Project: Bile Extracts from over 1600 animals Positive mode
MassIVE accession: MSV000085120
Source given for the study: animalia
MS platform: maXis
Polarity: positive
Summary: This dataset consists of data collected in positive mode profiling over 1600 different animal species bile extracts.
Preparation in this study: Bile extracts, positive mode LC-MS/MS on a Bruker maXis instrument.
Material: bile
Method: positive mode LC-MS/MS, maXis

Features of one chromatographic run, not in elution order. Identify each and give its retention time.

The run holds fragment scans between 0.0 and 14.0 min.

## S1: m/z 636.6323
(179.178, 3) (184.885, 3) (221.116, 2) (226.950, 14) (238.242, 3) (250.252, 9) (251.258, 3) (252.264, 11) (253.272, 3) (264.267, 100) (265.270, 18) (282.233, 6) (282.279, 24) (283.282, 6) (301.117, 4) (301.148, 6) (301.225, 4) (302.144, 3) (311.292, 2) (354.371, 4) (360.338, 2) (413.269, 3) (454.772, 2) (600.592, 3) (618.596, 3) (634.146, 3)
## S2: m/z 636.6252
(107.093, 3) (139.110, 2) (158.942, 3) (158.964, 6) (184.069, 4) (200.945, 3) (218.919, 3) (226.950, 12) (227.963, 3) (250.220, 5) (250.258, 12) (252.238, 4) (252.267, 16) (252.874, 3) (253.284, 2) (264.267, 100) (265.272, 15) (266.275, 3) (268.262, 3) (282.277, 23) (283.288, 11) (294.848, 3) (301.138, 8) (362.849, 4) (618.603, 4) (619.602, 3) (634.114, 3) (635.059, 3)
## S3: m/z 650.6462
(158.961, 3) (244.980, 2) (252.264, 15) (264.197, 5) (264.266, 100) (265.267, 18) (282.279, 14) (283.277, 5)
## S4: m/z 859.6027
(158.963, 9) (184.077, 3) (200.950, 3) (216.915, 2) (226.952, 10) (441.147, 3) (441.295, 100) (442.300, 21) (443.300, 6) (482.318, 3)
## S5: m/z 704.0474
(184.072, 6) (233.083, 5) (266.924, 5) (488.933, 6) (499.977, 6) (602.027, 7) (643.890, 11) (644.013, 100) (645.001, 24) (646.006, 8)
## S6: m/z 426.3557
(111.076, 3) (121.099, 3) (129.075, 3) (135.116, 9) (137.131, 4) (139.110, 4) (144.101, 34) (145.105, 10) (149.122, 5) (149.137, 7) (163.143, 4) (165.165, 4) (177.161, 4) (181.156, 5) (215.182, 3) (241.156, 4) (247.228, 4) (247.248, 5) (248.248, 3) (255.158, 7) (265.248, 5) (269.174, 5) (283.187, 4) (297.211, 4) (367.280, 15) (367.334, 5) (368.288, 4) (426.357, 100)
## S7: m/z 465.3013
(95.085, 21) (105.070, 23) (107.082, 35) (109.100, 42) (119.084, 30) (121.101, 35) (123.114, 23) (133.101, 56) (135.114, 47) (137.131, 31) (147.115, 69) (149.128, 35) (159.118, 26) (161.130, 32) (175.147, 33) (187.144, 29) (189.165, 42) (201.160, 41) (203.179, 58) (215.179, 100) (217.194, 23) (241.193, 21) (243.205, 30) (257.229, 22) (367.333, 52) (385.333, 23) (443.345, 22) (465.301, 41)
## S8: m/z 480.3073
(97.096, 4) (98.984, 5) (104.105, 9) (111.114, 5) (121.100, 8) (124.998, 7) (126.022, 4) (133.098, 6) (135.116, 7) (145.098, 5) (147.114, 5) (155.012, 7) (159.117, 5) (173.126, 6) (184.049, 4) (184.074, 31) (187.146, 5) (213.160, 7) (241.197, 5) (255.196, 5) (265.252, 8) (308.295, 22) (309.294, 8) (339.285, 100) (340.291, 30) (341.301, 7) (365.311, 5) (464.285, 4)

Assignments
S1 (636.6323): Ion C41H82NO3+, likely [M+H]+ of C41H81NO3; structure open. Class: Sphingolipids. RT 8.3 min.
Peak assignments: 250.252: C17H32N+ | 264.267: C18H34N+ | 282.279: C18H36NO+
S2 (636.6252): [M+H]+ of Cer 18:1;O2/23:0, C41H81NO3 (rule-based lipid annotation). RT 8.3 min.
Peak assignments: 252.267: C17H34N+ | 264.267: C18H34N+ | 282.277: C18H36NO+
S3 (650.6462): Cer 18:1;O2/24:0, C42H83NO3, [M+H]+; ceramide by its class-specific fragments. Double-bond positions are not determined. RT 9.6 min.
Peak assignments: 264.266: C18H34N+ | 282.279: C18H36NO+
S4 (859.6027): Ion formula C52H84NaO8+; adduct and structure open. Class: Benzene and substituted derivatives. RT 8.7 min.
S5 (704.0474): Level 4: C18H20F3N3O23 | [M+H]+. RT 12.9 min.
Peak assignments: 266.924: C2FO14+ | 645.001: C17H16F3O23+
S6 (426.3557): Ion formula C25H48NO4+; adduct and structure open. Class: Fatty Acyls. (p = 0.95). RT 6.1 min.
Peak assignments: 121.099: C9H13+ | 135.116: C10H15+ | 137.131: C10H17+ | 139.110: C9H15O+ | 144.101: C7H14NO2+ | 165.165: C12H21+ | 177.161: C13H21+ | 181.156: C12H21O+ | 255.158: C14H23O4+ | 269.174: C15H25O4+ | 283.187: C16H27O4+ | 367.280: C22H39O4+ | 426.357: C25H48NO4+ precursor
S7 (465.3013): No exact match. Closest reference: 26-Hydroxycholesterol, CC(CO)CCCC(C)C1CCC2C3CC=C4CC(O)CCC4(C)C3CCC12C ([M+H-H2O]+ 385.3465), shifted by +79.9568 (+O3S). That gives C27H45O4S+. Most simply sulfate added, position undetermined. The scaffold is a hypothesis. RT 6.0 min.
Peak assignments: 95.085: C7H11+ | 105.070: C8H9+ | 109.100: C8H13+ | 119.084: C9H11+ | 121.101: C9H13+ | 133.101: C10H13+ | 137.131: C10H17+ | 147.115: C11H15+ | 161.130: C12H17+ | 175.147: C13H19+ | 203.179: C15H23+ | 215.179: C16H23+ | 217.194: C16H25+ | 257.229: C16H33S+ | 465.301: C27H45O4S+ precursor
S8 (480.3073): Ion formula C23H47NO7P+; adduct and structure open. Class: Glycerophospholipids. RT 6.0 min.
Peak assignments: 98.984: H4O4P+ | 104.105: C5H14NO+ | 121.100: C9H13+ | 124.998: C2H6O4P+ | 135.116: C10H15+ | 147.114: C11H15+ | 159.117: C12H15+ | 187.146: C14H19+ | 241.197: C18H25+ | 255.196: C15H27O3+ | 265.252: C18H33O+ | 308.295: C20H38NO+ | 339.285: C21H39O3+ | 341.301: C21H41O3+
